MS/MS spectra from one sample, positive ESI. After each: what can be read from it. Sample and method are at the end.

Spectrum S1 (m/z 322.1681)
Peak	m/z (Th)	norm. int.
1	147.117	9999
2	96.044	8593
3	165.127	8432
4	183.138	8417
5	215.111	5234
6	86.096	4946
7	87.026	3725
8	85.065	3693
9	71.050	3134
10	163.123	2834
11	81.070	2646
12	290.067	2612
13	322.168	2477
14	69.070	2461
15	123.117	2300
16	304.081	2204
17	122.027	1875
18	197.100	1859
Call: Ion C14H28NO5S+, likely [M+H]+ of C14H27NO5S; structure open. Likely class: Carboxylic acids and derivatives. tR 2.9 min.
Peak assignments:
  m/z 69.070 C5H9+
  m/z 71.050 C4H7O+
  m/z 81.070 C6H9+
  m/z 85.065 C5H9O+
  m/z 86.096 C5H12N+
  m/z 87.026 C4H7S+
  m/z 96.044 C5H6NO+
  m/z 122.027 C3H8NO2S+
  m/z 123.117 C9H15+
  m/z 147.117 C11H15+
  m/z 165.127 C11H17O+
  m/z 183.138 C11H19O2+
  m/z 197.100 C11H17OS+
  m/z 215.111 C11H19O2S+
  m/z 322.168 C14H28NO5S+ (precursor)

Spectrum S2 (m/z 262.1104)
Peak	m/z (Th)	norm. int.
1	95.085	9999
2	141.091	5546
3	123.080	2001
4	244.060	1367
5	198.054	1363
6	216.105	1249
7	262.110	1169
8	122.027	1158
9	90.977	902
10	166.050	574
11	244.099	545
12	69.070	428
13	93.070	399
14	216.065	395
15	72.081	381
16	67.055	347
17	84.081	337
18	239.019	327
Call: Ion C11H20NO4S+, likely [M+H]+ of C11H19NO4S; structure open. Likely class: Carboxylic acids and derivatives. tR 2.9 min.
Peak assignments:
  m/z 69.070 C5H9+
  m/z 95.085 C7H11+
  m/z 122.027 C3H8NO2S+
  m/z 123.080 C8H11O+
  m/z 141.091 C8H13O2+
  m/z 166.050 C8H8NO3+ loss of C3H12OS
  m/z 216.105 C10H18NO2S+ loss of CH2O2
  m/z 262.110 C11H20NO4S+ (precursor)

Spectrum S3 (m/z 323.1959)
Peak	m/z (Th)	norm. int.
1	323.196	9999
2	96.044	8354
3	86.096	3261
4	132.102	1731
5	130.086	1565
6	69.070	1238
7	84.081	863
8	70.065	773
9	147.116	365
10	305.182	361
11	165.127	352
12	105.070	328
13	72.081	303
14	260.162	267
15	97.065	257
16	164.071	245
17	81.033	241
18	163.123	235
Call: Composition C17H27N2O4+; not identified further. Likely class: Carboxylic acids and derivatives. tR 2.9 min.
Peak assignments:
  m/z 69.070 C5H9+
  m/z 70.065 C4H8N+
  m/z 84.081 C5H10N+
  m/z 86.096 C5H12N+
  m/z 96.044 C5H6NO+
  m/z 130.086 C6H12NO2+
  m/z 132.102 C6H14NO2+
  m/z 147.116 C11H15+
  m/z 165.127 C11H17O+
  m/z 323.196 C17H27N2O4+ (precursor)

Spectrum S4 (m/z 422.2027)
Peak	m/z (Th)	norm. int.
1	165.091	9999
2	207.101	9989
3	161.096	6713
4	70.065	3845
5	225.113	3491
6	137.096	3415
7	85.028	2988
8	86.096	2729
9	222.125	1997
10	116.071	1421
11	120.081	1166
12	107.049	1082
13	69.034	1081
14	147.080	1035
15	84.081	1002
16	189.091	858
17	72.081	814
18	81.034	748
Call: Composition C18H32NO10+; not identified further. tR 2.9 min.
Peak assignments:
  m/z 69.034 C4H5O+
  m/z 81.034 C5H5O+
  m/z 85.028 C4H5O2+
  m/z 107.049 C7H7O+
  m/z 137.096 C9H13O+
  m/z 147.080 C10H11O+
  m/z 161.096 C11H13O+
  m/z 165.091 C10H13O2+
  m/z 189.091 C12H13O2+
  m/z 207.101 C12H15O3+
  m/z 222.125 C13H18O3+•
  m/z 225.113 C12H17O4+

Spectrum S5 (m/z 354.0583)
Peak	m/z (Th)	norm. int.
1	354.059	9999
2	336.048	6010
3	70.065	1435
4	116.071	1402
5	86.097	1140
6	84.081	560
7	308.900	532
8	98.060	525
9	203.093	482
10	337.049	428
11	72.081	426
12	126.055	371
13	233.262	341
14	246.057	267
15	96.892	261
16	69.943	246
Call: Composition C16H13NNaO7+; not identified further. Another ion of the same compound would help confirm this. tR 2.9 min.
Peak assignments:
  m/z 70.065 C4H8N+
  m/z 98.060 C5H8NO+
  m/z 126.055 C6H8NO2+
  m/z 336.048 C16H11NNaO6+ loss of H2O
  m/z 354.059 C16H13NNaO7+ (precursor)

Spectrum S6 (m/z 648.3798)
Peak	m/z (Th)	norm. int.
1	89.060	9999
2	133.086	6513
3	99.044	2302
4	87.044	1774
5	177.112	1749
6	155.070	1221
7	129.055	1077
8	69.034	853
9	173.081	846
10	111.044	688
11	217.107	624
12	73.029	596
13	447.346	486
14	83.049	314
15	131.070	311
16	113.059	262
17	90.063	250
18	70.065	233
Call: Ion C28H58NO15+, likely [M+NH4]+ of C28H54O15; structure open. tR 2.9 min.
Peak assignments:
  m/z 69.034 C4H5O+
  m/z 73.029 C3H5O2+
  m/z 87.044 C4H7O2+
  m/z 89.060 C4H9O2+
  m/z 99.044 C5H7O2+
  m/z 111.044 C6H7O2+
  m/z 129.055 C6H9O3+
  m/z 133.086 C6H13O3+
  m/z 155.070 C8H11O3+
  m/z 173.081 C8H13O4+
  m/z 177.112 C8H17O4+
  m/z 217.107 C10H17O5+
Possible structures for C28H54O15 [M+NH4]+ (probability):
  14% OCCOCCOCCOCCOCCOCCOC1COC2C(OCCOCCOCCOCCOCCO)COC12 (in silico)
  86% none of these

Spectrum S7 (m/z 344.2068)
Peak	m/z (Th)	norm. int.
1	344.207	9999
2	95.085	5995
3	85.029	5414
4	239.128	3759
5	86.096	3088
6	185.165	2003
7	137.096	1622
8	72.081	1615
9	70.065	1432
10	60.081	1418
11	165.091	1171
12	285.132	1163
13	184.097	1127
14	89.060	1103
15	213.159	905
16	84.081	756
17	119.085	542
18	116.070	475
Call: CAR 10:2;O2, C17H29NO6, [M+H]+; acylcarnitine by its class-specific fragments. tR 3.0 min.
Peak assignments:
  m/z 60.081 C3H10N+
  m/z 70.065 C4H8N+
  m/z 72.081 C4H10N+
  m/z 84.081 C5H10N+
  m/z 85.029 C4H5O2+
  m/z 86.096 C5H12N+
  m/z 89.060 C4H9O2+
  m/z 95.085 C7H11+
  m/z 116.070 C5H10NO2+
  m/z 119.085 C9H11+
  m/z 137.096 C9H13O+
  m/z 165.091 C10H13O2+
  m/z 184.097 C9H14NO3+
  m/z 239.128 C13H19O4+
  m/z 285.132 C14H21O6+ loss of C3H9N
  m/z 344.207 C17H30NO6+ (precursor)

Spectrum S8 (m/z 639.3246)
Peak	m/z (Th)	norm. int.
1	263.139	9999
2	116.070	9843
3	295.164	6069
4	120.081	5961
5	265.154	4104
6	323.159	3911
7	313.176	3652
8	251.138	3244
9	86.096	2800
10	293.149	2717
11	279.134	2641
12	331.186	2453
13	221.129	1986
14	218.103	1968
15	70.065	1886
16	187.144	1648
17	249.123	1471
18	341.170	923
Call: Ion C30H47N4O11+, likely [M+H]+ of C30H46N4O11; structure open. Likely class: Carboxylic acids and derivatives. tR 3.0 min.
Peak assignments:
  m/z 70.065 C4H8N+
  m/z 86.096 C5H12N+
  m/z 116.070 C5H10NO2+
  m/z 120.081 C8H10N+
  m/z 187.144 C9H19N2O2+
  m/z 218.103 C9H16NO5+
  m/z 221.129 C12H17N2O2+
  m/z 249.123 C13H17N2O3+
  m/z 251.138 C13H19N2O3+
  m/z 263.139 C14H19N2O3+
  m/z 265.154 C14H21N2O3+
  m/z 279.134 C14H19N2O4+
  m/z 293.149 C15H21N2O4+
  m/z 313.176 C15H25N2O5+
  m/z 323.159 C16H23N2O5+
  m/z 331.186 C15H27N2O6+
  m/z 341.170 C16H25N2O6+
Possible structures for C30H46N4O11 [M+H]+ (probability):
  18% CC(C)CC(NC(=O)C(NCC(=O)C(O)C(O)C(O)CO)C(C)O)C(=O)NC(Cc1ccccc1)C(=O)N1CCCC1C(=O)O (in silico)
  82% none of these

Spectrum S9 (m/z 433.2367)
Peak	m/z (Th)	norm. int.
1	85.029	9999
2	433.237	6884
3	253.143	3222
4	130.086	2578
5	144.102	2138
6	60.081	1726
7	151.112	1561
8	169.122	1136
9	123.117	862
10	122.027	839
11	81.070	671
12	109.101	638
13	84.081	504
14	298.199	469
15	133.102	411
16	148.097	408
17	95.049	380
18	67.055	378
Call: Ion C20H37N2O6S+, likely [M+H]+ of C20H36N2O6S; structure open. tR 3.0 min.
Peak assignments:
  m/z 60.081 C3H10N+
  m/z 81.070 C6H9+
  m/z 84.081 C5H10N+
  m/z 85.029 C4H5O2+
  m/z 109.101 C8H13+
  m/z 122.027 C3H8NO2S+
  m/z 123.117 C9H15+
  m/z 130.086 C6H12NO2+
  m/z 133.102 C10H13+
  m/z 144.102 C7H14NO2+
  m/z 148.097 C6H14NO3+
  m/z 151.112 C10H15O+
  m/z 169.122 C10H17O2+
  m/z 253.143 C14H21O4+
  m/z 433.237 C20H37N2O6S+ (precursor)
Possible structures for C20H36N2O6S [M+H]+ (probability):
  14% CCCCCC=CC(CC(=O)OC(CC(=O)[O-])C[N+](C)(C)C)SCC(N)C(=O)O (in silico)
  3% CCCCCC=CC(CC(=O)OC(CCC(=O)[O-])[N+](C)(C)C)SCC(N)C(=O)O (in silico)
  83% none of these

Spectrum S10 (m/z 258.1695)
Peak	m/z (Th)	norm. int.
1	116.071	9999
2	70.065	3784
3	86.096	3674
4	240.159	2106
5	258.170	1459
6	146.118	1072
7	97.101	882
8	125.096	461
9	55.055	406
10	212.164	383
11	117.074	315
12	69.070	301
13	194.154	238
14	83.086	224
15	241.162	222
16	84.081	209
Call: Ion C13H24NO4+, likely [M+H]+ of C13H23NO4; structure open. Likely class: Carboxylic acids and derivatives. tR 3.0 min.
Peak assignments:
  m/z 55.055 C4H7+
  m/z 70.065 C4H8N+
  m/z 86.096 C5H12N+
  m/z 97.101 C7H13+
  m/z 116.071 C5H10NO2+
  m/z 125.096 C8H13O+
  m/z 146.118 C7H16NO2+
  m/z 240.159 C13H22NO3+ loss of H2O
  m/z 258.170 C13H24NO4+ (precursor)
Possible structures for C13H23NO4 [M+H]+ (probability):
  15% CCCCCC(O)CC(=O)N1CCCC1C(=O)O (in silico)
  85% none of these

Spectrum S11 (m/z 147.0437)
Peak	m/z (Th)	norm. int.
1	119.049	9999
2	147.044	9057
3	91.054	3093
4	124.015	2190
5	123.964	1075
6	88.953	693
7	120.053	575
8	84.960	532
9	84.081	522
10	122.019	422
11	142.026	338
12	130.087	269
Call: Composition C9H7O2+; not identified further. tR 3.0 min.
Peak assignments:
  m/z 91.054 C7H7+ loss of C2O2
  m/z 119.049 C8H7O+ loss of CO
  m/z 147.044 C9H7O2+ (precursor)

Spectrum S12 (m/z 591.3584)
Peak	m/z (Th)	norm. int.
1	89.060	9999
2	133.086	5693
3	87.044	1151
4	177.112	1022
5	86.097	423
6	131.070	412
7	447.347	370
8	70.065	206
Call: HO-PEG13-OH, C26H54O14, [M+H]+, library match (level 2). SMILES OCCOCCOCCOCCOCCOCCOCCOCCOCCOCCOCCOCCOCCO. tR 3.1 min.
Peak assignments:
  m/z 87.044 C4H7O2+
  m/z 89.060 C4H9O2+ from *CCOCCO
  m/z 131.070 C6H11O3+
  m/z 133.086 C6H13O3+ from *CCOCCOCCO
  m/z 177.112 C8H17O4+ from *CCOCCOCCOCCO

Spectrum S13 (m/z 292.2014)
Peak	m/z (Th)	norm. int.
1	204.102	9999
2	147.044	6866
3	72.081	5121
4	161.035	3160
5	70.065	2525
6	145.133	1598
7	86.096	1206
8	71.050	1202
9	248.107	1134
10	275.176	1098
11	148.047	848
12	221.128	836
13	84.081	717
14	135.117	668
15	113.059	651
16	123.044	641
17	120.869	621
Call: Composition C16H26N3O2+; not identified further. tR 3.1 min.
Peak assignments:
  m/z 70.065 C4H8N+
  m/z 71.050 C4H7O+
  m/z 72.081 C4H10N+
  m/z 84.081 C5H10N+
  m/z 86.096 C5H12N+
  m/z 113.059 C6H9O2+
  m/z 123.044 C7H7O2+
  m/z 135.117 C10H15+
  m/z 145.133 C7H17N2O+
  m/z 147.044 C9H7O2+
  m/z 204.102 C12H14NO2+ loss of C4H12N2
  m/z 221.128 C12H17N2O2+ loss of C4H9N
  m/z 275.176 C16H23N2O2+ loss of NH3

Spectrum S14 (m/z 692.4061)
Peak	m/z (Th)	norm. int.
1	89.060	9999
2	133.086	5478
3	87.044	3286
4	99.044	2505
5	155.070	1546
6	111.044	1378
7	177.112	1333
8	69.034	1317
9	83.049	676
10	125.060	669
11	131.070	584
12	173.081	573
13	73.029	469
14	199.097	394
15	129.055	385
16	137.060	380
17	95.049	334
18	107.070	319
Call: Ion C30H62NO16+, likely [M+NH4]+ of C30H58O16; structure open. tR 3.1 min.
Peak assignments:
  m/z 69.034 C4H5O+
  m/z 73.029 C3H5O2+
  m/z 83.049 C5H7O+
  m/z 87.044 C4H7O2+
  m/z 89.060 C4H9O2+
  m/z 99.044 C5H7O2+
  m/z 111.044 C6H7O2+
  m/z 125.060 C7H9O2+
  m/z 131.070 C6H11O3+
  m/z 133.086 C6H13O3+
  m/z 155.070 C8H11O3+
  m/z 173.081 C8H13O4+
  m/z 177.112 C8H17O4+

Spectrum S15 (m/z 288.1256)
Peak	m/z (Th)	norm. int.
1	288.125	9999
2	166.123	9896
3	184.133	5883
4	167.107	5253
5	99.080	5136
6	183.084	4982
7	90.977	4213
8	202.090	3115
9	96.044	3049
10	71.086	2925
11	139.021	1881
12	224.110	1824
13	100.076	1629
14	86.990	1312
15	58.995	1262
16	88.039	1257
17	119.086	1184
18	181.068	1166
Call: Composition C13H22NO4S+; not identified further. Likely class: Carboxylic acids and derivatives. tR 3.2 min.
Peak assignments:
  m/z 58.995 C2H3S+
  m/z 71.086 C5H11+
  m/z 86.990 C3H3OS+
  m/z 88.039 C3H6NO2+
  m/z 96.044 C5H6NO+
  m/z 99.080 C6H11O+
  m/z 100.076 C5H10NO+
  m/z 119.086 C9H11+
  m/z 139.021 C7H7OS+
  m/z 166.123 C10H16NO+
  m/z 167.107 C10H15O2+
  m/z 181.068 C10H13OS+
  m/z 183.084 C10H15OS+
  m/z 184.133 C10H18NO2+
  m/z 202.090 C9H16NO2S+ loss of C4H6O2
  m/z 224.110 C12H18NOS+ loss of CH2O2 + H2O
  m/z 288.125 C13H22NO4S+ (precursor)

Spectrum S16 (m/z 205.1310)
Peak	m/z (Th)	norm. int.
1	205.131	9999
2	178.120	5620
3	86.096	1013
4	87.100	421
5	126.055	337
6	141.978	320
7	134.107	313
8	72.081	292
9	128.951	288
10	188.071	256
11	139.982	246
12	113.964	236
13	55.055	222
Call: Ion C10H18N2NaO+, likely [M+Na]+ of C10H18N2O; structure open. Another ion of the same compound would help confirm this. tR 3.2 min.
Peak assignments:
  m/z 72.081 C4H10N+
  m/z 86.096 C5H12N+
  m/z 178.120 C9H17NNaO+ loss of HCN
  m/z 205.131 C10H18N2NaO+ (precursor)

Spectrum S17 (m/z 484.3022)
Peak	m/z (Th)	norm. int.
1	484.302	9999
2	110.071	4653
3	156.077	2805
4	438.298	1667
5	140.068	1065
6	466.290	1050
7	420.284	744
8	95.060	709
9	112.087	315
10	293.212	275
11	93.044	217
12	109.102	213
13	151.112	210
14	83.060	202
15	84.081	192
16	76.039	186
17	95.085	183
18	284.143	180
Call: Level 3: related to the [M+H]+ ion of a known compound, CCCCCCCCCCCC(=O)NC(Cc1c[nH]cn1)C(=O)O, with +C6H10O4 (+146.0579 Da). So [M+H]+ of C24H41N3O7. The link is tentative. tR 3.5 min.
Peak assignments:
  m/z 83.060 C4H7N2+
  m/z 93.044 C5H5N2+
  m/z 95.060 C5H7N2+
  m/z 95.085 C7H11+
  m/z 109.102 C8H13+
  m/z 110.071 C5H8N3+
  m/z 112.087 C5H10N3+
  m/z 156.077 C6H10N3O2+
  m/z 438.298 C23H40N3O5+ loss of CH2O2
  m/z 466.290 C24H40N3O6+ loss of H2O
  m/z 484.302 C24H42N3O7+ (precursor)

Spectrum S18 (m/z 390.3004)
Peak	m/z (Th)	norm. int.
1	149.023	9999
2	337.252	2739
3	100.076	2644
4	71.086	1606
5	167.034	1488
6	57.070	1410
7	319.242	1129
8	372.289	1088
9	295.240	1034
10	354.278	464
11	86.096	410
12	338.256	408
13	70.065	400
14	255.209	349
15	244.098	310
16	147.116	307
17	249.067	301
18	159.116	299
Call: Composition C24H40NO3+; not identified further. Likely class: Steroids and steroid derivatives. tR 3.5 min.
Peak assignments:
  m/z 57.070 C4H9+
  m/z 71.086 C5H11+
  m/z 86.096 C5H12N+
  m/z 100.076 C5H10NO+
  m/z 149.023 C8H5O3+
  m/z 319.242 C24H31+ loss of H9NO3
  m/z 337.252 C24H33O+ loss of 2 H2O + NH3
  m/z 354.278 C24H36NO+ loss of 2 H2O
  m/z 372.289 C24H38NO2+ loss of H2O

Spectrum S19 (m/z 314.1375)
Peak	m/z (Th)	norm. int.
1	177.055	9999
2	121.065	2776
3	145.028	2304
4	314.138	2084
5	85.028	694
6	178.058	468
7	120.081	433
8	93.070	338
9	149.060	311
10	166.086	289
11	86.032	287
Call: Composition C18H20NO4+; not identified further. Likely class: Phenols. tR 3.7 min.
Peak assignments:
  m/z 85.028 C4H5O2+
  m/z 120.081 C8H10N+
  m/z 121.065 C8H9O+
  m/z 145.028 C9H5O2+
  m/z 177.055 C10H9O3+
  m/z 314.138 C18H20NO4+ (precursor)

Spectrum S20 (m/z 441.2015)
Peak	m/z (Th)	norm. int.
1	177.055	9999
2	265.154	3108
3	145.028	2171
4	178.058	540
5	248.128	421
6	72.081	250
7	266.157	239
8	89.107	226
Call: [M+H]+ of Diferuloyl putrescine (C24H28N2O6); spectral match. COc1cc(C=CC(=O)NCCCCNC(=O)C=Cc2ccc(O)c(OC)c2)ccc1O. Class: Benzenoids > Phenols. tR 3.7 min.
Peak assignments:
  m/z 145.028 C9H5O2+
  m/z 177.055 C10H9O3+ feruloyl acylium
  m/z 248.128 C14H18NO3+ from *CCCCNC(=O)C=Cc1ccc(O)c(OC)c1
  m/z 265.154 C14H21N2O3+ from *NCCCCNC(=O)C=Cc1ccc(O)c(OC)c1

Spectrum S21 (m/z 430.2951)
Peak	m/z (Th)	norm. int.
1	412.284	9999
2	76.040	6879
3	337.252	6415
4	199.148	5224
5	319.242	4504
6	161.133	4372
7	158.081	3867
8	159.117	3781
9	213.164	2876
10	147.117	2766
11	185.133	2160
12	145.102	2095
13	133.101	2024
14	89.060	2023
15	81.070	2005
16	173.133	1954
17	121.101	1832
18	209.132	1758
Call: glycocholic acid, CC(CCC(=O)NCC(=O)O)C1CCC2C3C(O)CC4CC(O)CCC4(C)C3CC(O)C12C or a close isomer (C26H43NO6, [M+H-2H2O]+). Likely class: Steroids and steroid derivatives. tR 3.8 min.
Peak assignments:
  m/z 76.040 C2H6NO2+
  m/z 81.070 C6H9+
  m/z 121.101 C9H13+
  m/z 133.101 C10H13+
  m/z 145.102 C11H13+
  m/z 147.117 C11H15+
  m/z 158.081 C7H12NO3+
  m/z 159.117 C12H15+
  m/z 161.133 C12H17+
  m/z 173.133 C13H17+
  m/z 185.133 C14H17+
  m/z 199.148 C15H19+
  m/z 209.132 C16H17+
  m/z 213.164 C16H21+
  m/z 319.242 C24H31+
  m/z 337.252 C24H33O+ loss of C2H7NO3
  m/z 412.284 C26H38NO3+ loss of H2O
Possible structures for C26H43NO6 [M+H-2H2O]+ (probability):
  42% glycocholic acid, CC(CCC(=O)NCC(=O)O)C1CCC2C3C(O)CC4CC(O)CCC4(C)C3CC(O)C12C
  58% none of these

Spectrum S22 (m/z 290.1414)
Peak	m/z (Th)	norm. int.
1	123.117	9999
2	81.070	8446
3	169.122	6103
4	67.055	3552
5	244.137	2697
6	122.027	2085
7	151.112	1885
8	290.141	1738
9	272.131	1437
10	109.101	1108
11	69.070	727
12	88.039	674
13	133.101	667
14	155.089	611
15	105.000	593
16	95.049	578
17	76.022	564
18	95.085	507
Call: Ion C13H24NO4S+, likely [M+H]+ of C13H23NO4S; structure open. Likely class: Carboxylic acids and derivatives. tR 3.9 min.
Peak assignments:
  m/z 67.055 C5H7+
  m/z 69.070 C5H9+
  m/z 76.022 C2H6NS+
  m/z 81.070 C6H9+
  m/z 88.039 C3H6NO2+
  m/z 95.049 C6H7O+
  m/z 95.085 C7H11+
  m/z 105.000 C3H5O2S+
  m/z 109.101 C8H13+
  m/z 122.027 C3H8NO2S+
  m/z 123.117 C9H15+
  m/z 133.101 C10H13+
  m/z 151.112 C10H15O+
  m/z 155.089 C9H15S+
  m/z 169.122 C10H17O2+
  m/z 244.137 C12H22NO2S+ loss of CH2O2
  m/z 272.131 C13H22NO3S+ loss of H2O
  m/z 290.141 C13H24NO4S+ (precursor)

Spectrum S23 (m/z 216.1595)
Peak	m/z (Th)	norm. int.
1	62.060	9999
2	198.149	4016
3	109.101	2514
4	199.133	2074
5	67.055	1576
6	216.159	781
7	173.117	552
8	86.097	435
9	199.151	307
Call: Ion C11H22NO3+, likely [M+H]+ of C11H21NO3; structure open. Likely class: Organonitrogen compounds. tR 3.9 min.
Peak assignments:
  m/z 62.060 C2H8NO+
  m/z 67.055 C5H7+
  m/z 86.097 C5H12N+
  m/z 109.101 C8H13+
  m/z 173.117 C9H17O3+ loss of C2H5N
  m/z 198.149 C11H20NO2+ loss of H2O
  m/z 199.133 C11H19O3+ loss of NH3
  m/z 216.159 C11H22NO3+ (precursor)
Possible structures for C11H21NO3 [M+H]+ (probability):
  11% O=CCCCCCCCC(=O)NCCO (in silico)
  7% CC(=O)CCCCCCC(=O)NCCO (in silico)
  82% none of these

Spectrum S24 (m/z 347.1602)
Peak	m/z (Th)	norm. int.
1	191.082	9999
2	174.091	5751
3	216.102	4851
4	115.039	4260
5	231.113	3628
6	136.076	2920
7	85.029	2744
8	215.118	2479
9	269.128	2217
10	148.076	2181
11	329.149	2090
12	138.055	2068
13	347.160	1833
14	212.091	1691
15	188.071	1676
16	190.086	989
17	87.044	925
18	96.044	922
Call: Ion formula probably C18H23N2O5+. tR 4.0 min.
Peak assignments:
  m/z 85.029 C4H5O2+
  m/z 87.044 C4H7O2+
  m/z 96.044 C5H6NO+
  m/z 115.039 C5H7O3+
  m/z 136.076 C8H10NO+
  m/z 138.055 C7H8NO2+
  m/z 148.076 C9H10NO+
  m/z 174.091 C11H12NO+
  m/z 188.071 C11H10NO2+
  m/z 190.086 C11H12NO2+
  m/z 191.082 C10H11N2O2+
  m/z 212.091 C10H14NO4+
  m/z 215.118 C13H15N2O+
  m/z 216.102 C13H14NO2+
  m/z 231.113 C13H15N2O2+
  m/z 269.128 C16H17N2O2+ loss of C2H6O3
  m/z 329.149 C18H21N2O4+ loss of H2O
  m/z 347.160 C18H23N2O5+ (precursor)

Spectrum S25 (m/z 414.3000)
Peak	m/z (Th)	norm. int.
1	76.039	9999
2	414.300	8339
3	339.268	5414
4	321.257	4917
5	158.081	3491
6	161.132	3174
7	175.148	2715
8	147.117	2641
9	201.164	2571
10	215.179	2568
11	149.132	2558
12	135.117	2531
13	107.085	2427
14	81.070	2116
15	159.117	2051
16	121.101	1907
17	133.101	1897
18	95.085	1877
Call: Composition C26H40NO3+; not identified further. Likely class: Steroids and steroid derivatives. Possibly formed in the source. tR 4.0 min.
Peak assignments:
  m/z 76.039 C2H6NO2+
  m/z 81.070 C6H9+
  m/z 95.085 C7H11+
  m/z 107.085 C8H11+
  m/z 121.101 C9H13+
  m/z 133.101 C10H13+
  m/z 135.117 C10H15+
  m/z 147.117 C11H15+
  m/z 149.132 C11H17+
  m/z 158.081 C7H12NO3+
  m/z 159.117 C12H15+
  m/z 161.132 C12H17+
  m/z 175.148 C13H19+
  m/z 201.164 C15H21+
  m/z 215.179 C16H23+
  m/z 321.257 C24H33+ loss of C2H7NO3
  m/z 339.268 C24H35O+ loss of C2H5NO2
  m/z 414.300 C26H40NO3+ (precursor)

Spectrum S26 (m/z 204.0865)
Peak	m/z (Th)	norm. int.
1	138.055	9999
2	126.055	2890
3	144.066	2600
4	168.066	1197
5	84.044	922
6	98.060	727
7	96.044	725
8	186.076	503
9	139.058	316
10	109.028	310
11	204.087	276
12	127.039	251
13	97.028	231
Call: Composition C8H14NO5+; not identified further. Likely class: Organooxygen compounds. tR 4.0 min.
Peak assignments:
  m/z 84.044 C4H6NO+
  m/z 96.044 C5H6NO+
  m/z 98.060 C5H8NO+
  m/z 126.055 C6H8NO2+ loss of C2H6O3
  m/z 138.055 C7H8NO2+ loss of CH6O3
  m/z 144.066 C6H10NO3+ loss of C2H4O2
  m/z 168.066 C8H10NO3+ loss of 2 H2O
  m/z 186.076 C8H12NO4+ loss of H2O
  m/z 204.087 C8H14NO5+ (precursor)

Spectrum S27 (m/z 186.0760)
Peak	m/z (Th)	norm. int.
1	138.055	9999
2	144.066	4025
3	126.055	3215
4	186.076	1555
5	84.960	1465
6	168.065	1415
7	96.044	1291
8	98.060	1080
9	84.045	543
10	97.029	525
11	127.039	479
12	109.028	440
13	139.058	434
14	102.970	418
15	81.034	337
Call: Composition C8H12NO4+; not identified further. Likely class: Organooxygen compounds. tR 4.0 min.
Peak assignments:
  m/z 84.045 C4H6NO+
  m/z 96.044 C5H6NO+ loss of C3H6O3
  m/z 97.029 C5H5O2+ loss of C3H7NO2
  m/z 98.060 C5H8NO+ loss of C3H4O3
  m/z 109.028 C6H5O2+ loss of C2H7NO2
  m/z 126.055 C6H8NO2+ loss of C2H4O2
  m/z 127.039 C6H7O3+ loss of C2H5NO
  m/z 138.055 C7H8NO2+ loss of CH4O2
  m/z 144.066 C6H10NO3+ loss of C2H2O
  m/z 168.065 C8H10NO3+ loss of H2O
  m/z 186.076 C8H12NO4+ (precursor)

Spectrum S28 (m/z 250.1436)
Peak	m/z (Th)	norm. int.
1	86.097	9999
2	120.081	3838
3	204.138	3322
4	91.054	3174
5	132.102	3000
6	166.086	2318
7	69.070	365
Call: Composition C14H20NO3+; not identified further. Likely class: Carboxylic acids and derivatives. tR 4.0 min.
Peak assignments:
  m/z 86.097 C5H12N+
  m/z 91.054 C7H7+
  m/z 120.081 C8H10N+
  m/z 132.102 C6H14NO2+
  m/z 166.086 C9H12NO2+ loss of C5H8O
  m/z 204.138 C13H18NO+ loss of CH2O2

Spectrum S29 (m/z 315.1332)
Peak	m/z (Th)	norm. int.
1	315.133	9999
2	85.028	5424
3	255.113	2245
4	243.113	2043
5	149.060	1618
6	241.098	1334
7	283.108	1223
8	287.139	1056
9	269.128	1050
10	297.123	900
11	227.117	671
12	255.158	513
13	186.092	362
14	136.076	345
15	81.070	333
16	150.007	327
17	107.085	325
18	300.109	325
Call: Composition C17H19N2O4+; not identified further. tR 4.1 min.
Peak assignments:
  m/z 81.070 C6H9+
  m/z 85.028 C4H5O2+
  m/z 107.085 C8H11+
  m/z 136.076 C8H10NO+
  m/z 149.060 C9H9O2+
  m/z 186.092 C12H12NO+
  m/z 227.117 C14H15N2O+ loss of C3H4O3
  m/z 241.098 C14H13N2O2+ loss of C3H6O2
  m/z 243.113 C14H15N2O2+ loss of C3H4O2
  m/z 255.113 C15H15N2O2+ loss of C2H4O2
  m/z 269.128 C16H17N2O2+ loss of CH2O2
  m/z 283.108 C16H15N2O3+ loss of CH4O
  m/z 287.139 C16H19N2O3+ loss of CO
  m/z 297.123 C17H17N2O3+ loss of H2O
  m/z 315.133 C17H19N2O4+ (precursor)

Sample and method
Species: Homo sapiens
MS platform: Q Exactive
Preparation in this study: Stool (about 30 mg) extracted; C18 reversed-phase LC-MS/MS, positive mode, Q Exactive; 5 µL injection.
Clinical group: inflammatory bowel disease
Method: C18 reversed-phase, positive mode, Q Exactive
Material: feces
Title: SEED - Hyperbaric
